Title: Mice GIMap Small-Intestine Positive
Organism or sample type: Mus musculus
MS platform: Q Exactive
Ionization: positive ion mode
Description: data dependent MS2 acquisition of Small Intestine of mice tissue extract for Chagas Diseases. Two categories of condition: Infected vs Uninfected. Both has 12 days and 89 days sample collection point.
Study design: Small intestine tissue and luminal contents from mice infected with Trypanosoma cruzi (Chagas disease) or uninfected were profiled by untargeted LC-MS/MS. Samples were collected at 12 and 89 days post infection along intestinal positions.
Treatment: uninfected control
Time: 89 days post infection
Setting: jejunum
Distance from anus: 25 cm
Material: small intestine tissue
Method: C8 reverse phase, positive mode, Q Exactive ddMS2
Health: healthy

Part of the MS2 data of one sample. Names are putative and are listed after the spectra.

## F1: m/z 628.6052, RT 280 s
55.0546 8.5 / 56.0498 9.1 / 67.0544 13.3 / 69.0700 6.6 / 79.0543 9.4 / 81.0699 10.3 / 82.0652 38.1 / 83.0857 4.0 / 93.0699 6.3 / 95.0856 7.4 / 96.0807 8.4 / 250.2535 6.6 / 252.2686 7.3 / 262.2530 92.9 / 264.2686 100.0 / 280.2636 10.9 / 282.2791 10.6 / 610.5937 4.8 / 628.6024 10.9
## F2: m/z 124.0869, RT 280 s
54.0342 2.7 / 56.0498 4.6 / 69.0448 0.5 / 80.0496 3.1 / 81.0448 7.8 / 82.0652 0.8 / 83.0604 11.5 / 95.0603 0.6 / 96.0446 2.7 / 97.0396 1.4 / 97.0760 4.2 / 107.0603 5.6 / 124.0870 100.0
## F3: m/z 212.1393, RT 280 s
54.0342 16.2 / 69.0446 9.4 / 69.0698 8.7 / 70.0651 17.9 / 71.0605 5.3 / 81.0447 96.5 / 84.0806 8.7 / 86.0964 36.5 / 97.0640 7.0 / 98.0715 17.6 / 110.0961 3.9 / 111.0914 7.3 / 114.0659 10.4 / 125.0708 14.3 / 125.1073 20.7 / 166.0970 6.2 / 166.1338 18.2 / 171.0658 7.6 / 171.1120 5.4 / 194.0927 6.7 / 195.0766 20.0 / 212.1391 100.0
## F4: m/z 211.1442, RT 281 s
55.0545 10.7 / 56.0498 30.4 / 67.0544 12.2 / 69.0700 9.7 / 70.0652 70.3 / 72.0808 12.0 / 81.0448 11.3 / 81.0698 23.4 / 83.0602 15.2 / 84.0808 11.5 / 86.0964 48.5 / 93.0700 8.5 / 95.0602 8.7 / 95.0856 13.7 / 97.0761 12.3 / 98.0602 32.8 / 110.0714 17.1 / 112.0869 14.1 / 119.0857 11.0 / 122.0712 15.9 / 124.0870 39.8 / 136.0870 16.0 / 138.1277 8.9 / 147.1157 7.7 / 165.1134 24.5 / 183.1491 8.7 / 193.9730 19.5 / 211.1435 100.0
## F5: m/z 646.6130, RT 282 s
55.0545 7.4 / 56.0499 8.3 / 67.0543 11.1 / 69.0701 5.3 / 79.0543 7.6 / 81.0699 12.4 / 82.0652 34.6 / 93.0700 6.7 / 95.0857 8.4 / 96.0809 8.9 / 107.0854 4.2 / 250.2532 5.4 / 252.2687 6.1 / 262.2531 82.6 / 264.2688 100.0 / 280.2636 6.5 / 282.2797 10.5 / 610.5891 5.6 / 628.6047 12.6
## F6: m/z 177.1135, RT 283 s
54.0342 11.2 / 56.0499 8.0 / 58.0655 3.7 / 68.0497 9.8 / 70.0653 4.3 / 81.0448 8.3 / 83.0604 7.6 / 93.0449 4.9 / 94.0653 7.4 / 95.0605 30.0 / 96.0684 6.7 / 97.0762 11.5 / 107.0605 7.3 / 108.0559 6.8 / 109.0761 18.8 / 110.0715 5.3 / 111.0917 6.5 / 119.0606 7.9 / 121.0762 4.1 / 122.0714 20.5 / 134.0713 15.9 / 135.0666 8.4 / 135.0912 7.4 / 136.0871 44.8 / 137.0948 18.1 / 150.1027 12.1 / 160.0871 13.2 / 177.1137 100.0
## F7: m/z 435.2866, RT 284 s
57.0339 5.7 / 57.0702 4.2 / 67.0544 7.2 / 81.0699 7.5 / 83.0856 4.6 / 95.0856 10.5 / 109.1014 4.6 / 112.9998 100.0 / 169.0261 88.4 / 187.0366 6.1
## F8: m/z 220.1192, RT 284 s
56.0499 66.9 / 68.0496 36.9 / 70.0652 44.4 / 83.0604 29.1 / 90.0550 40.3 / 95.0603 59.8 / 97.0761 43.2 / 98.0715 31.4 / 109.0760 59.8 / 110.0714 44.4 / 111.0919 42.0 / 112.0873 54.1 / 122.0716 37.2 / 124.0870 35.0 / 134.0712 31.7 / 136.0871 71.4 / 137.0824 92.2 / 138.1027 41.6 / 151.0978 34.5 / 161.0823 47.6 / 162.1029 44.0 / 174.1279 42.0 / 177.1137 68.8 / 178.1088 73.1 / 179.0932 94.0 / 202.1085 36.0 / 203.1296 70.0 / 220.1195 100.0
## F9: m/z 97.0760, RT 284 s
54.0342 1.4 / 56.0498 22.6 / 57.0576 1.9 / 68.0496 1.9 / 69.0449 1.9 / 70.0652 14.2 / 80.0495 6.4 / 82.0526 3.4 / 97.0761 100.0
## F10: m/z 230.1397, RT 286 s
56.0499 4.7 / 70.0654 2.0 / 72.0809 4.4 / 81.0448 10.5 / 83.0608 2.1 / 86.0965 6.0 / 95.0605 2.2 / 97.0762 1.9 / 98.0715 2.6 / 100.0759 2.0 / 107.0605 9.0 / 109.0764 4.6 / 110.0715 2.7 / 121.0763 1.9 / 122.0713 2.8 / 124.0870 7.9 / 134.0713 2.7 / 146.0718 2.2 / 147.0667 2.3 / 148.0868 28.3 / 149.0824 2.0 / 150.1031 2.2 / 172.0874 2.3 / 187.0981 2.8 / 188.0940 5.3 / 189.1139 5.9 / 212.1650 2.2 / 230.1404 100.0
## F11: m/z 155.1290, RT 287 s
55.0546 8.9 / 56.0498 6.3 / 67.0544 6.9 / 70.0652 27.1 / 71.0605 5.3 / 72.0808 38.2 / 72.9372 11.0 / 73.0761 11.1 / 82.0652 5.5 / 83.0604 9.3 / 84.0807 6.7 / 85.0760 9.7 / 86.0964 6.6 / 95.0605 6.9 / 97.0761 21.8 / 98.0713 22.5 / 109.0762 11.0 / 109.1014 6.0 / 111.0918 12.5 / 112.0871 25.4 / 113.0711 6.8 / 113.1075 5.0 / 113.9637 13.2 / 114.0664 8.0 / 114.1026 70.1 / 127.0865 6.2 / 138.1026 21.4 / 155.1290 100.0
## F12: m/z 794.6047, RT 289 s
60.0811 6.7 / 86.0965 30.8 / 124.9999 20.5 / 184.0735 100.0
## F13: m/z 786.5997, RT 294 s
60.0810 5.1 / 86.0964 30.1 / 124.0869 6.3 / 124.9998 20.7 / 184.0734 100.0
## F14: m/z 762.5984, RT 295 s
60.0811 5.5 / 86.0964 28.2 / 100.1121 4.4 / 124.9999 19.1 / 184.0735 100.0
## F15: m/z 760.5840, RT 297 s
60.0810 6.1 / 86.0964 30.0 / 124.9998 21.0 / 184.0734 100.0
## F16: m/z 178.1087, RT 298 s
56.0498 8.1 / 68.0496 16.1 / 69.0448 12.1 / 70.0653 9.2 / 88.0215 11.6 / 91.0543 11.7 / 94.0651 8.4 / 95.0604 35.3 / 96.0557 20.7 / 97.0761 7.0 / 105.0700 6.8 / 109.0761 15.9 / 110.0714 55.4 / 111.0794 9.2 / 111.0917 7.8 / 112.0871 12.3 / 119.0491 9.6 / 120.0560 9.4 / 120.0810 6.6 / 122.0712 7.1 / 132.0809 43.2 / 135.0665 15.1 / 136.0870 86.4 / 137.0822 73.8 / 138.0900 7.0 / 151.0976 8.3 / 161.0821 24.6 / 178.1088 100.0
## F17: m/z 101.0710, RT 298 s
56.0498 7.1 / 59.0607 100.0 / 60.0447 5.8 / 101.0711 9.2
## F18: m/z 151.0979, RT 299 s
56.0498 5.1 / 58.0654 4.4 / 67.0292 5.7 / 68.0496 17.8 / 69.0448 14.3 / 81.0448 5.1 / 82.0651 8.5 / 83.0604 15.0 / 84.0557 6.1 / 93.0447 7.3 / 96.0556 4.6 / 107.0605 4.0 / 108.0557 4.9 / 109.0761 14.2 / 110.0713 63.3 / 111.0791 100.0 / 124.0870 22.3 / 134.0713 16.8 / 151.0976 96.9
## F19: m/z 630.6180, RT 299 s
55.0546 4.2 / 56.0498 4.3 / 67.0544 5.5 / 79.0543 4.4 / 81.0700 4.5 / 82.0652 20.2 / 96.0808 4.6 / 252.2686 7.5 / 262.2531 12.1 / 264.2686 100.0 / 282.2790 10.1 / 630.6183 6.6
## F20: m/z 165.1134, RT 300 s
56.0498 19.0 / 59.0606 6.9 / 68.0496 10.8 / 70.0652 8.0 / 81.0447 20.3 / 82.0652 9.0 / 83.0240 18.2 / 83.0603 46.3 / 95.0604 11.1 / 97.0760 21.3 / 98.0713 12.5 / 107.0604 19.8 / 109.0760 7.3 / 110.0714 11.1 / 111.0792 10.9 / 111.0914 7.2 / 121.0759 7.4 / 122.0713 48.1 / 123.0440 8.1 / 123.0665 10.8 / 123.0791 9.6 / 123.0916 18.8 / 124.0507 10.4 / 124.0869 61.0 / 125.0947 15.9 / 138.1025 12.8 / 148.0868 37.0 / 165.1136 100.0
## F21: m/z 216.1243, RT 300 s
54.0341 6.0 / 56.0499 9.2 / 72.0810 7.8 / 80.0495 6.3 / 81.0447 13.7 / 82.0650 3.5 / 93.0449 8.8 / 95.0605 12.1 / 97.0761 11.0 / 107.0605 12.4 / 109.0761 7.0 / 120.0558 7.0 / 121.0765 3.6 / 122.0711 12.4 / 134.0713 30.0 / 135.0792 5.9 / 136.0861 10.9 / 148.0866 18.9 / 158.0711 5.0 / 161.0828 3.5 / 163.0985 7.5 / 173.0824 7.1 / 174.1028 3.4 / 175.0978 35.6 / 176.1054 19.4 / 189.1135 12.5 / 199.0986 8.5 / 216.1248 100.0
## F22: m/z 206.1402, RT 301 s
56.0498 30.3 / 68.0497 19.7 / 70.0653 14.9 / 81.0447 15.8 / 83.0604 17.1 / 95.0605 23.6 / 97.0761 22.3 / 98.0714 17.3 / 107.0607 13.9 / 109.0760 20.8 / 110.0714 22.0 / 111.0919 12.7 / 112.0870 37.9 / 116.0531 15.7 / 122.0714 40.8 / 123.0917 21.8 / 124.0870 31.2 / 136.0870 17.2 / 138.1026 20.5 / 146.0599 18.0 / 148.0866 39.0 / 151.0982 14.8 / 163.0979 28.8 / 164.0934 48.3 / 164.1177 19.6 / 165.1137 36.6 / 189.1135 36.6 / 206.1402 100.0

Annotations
F1 (628.6052): Main product ions: 282.2791 C18H36NO+, 280.2636 C18H34NO+, 264.2686 C18H34N+, 262.2530 C18H32N+, 82.0652 C5H8N+, 67.0544 C5H7+. Cer 42:3;O2, C42H79NO3, [M+H-H2O]+; ceramide by its class-specific fragments.
F2 (124.0869): Fragment formulas: 107.0603 C6H7N2+, 83.0604 C4H7N2+, 81.0448 C4H5N2+, 56.0498 C3H6N+. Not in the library, but it fragments like 5-methylcytosine (Cc1cnc(=O)[nH]c1N) offset by -1.9793 = +CH2 -O. Ion C6H10N3+, neutral C6H9N3. Treat the relationship as a lead only. Possibly an in-source product of F8.
F3 (212.1393): Fragment formulas: 166.1338 C9H16N3+, 125.1073 C7H13N2+, 86.0964 C5H12N+, 81.0447 C4H5N2+. C10H18N3O2+; most likely C10H17N3O2 as [M+H]+. No structure assigned. Class: Carboxylic acids and derivatives.
F4 (211.1442): Fragment formulas: 98.0602 C5H8NO+, 86.0964 C5H12N+, 70.0652 C4H8N+, 56.0498 C3H6N+. The ion is C11H19N2O2+.
F5 (646.6130): Lipid: Cer 42:3;O2 (C42H79NO3, [M+H]+).
F6 (177.1135): Assigned ions: 160.0871 C9H10N3+, 136.0871 C7H10N3+, 134.0713 C7H8N3+, 122.0714 C6H8N3+, 109.0761 C6H9N2+, 95.0605 C5H7N2+. The ion is C9H13N4+.
F7 (435.2866): C22H44O6P+; most likely C22H43O6P as [M+H]+. No structure assigned.
Chance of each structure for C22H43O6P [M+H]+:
  CCCCCCCCC=CCCCCCCC=COCC(O)COP(=O)(O)OC (in silico), p=0.15
  none of these, p=0.85
F8 (220.1192): Fragments: 179.0932 C8H11N4O+, 178.1088 C8H12N5+, 137.0824 C6H9N4+, 136.0871 C7H10N3+. Best ion formula, uncertain: C10H14N5O+.
F9 (97.0760): The ion is C5H9N2+.
F10 (230.1397): Assigned ions: 148.0868 C8H10N3+, 107.0605 C6H7N2+, 81.0448 C4H5N2+. C12H16N5+; most likely C12H15N5 as [M+H]+. No structure assigned.
F11 (155.1290): Fragment formulas: 114.1026 C5H12N3+, 72.0808 C4H10N+, 70.0652 C4H8N+. The ion is C7H15N4+.
F12 (794.6047): [M+H]+ of PC O-38:5, C46H84NO7P (rule-based lipid annotation).
F13 (786.5997): Assigned ions: 184.0734 C5H15NO4P+, 124.9998 C2H6O4P+, 86.0964 C5H12N+, 60.0810 C3H10N+. Level 3: PC 36:2 | C44H84NO8P | [M+H]+.
F14 (762.5984): Fragments: 184.0735 C5H15NO4P+, 124.9999 C2H6O4P+, 100.1121 C6H14N+, 86.0964 C5H12N+, 60.0811 C3H10N+. [M+H]+ of PC 34:0, C42H84NO8P (rule-based lipid annotation). Sum composition; the individual chains are not resolved.
F15 (760.5840): Lipid: PC 34:1 (C42H82NO8P, [M+H]+). Sum composition; the individual chains are not resolved.
F16 (178.1087): Fragments: 137.0822 C6H9N4+, 136.0870 C7H10N3+, 110.0714 C5H8N3+, 95.0604 C5H7N2+. The ion is C8H12N5+.
F17 (101.0710): C4H9N2O+; most likely C4H8N2O as [M+H]+. No structure assigned. Class: Carboxylic acids and derivatives.
Chance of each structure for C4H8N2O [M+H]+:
  N-(1-aminoethylidene)acetamide, CC(=O)N=C(C)N, p=0.20
  N-(methyliminomethyl)acetamide, CN=CNC(C)=O, p=0.05
  none of these, p=0.75
F18 (151.0979): The ion is C7H11N4+.
F19 (630.6180): Fragments: 282.2790 C18H36NO+, 264.2686 C18H34N+, 262.2531 C18H32N+, 252.2686 C17H34N+, 82.0652 C5H8N+, 67.0544 C5H7+. Lipid: Cer 18:1;O2/24:1 (C42H81NO3, [M+H-H2O]+). Double-bond positions are not determined.
F20 (165.1134): Peaks explained: 124.0869 C6H10N3+, 122.0713 C6H8N3+, 83.0603 C4H7N2+. The ion is C8H13N4+.
F21 (216.1243): The ion is C11H14N5+.
F22 (206.1402): Fragment formulas: 164.0934 C7H10N5+, 148.0866 C8H10N3+, 122.0714 C6H8N3+, 112.0870 C5H10N3+. Best ion formula, uncertain: C10H16N5+.
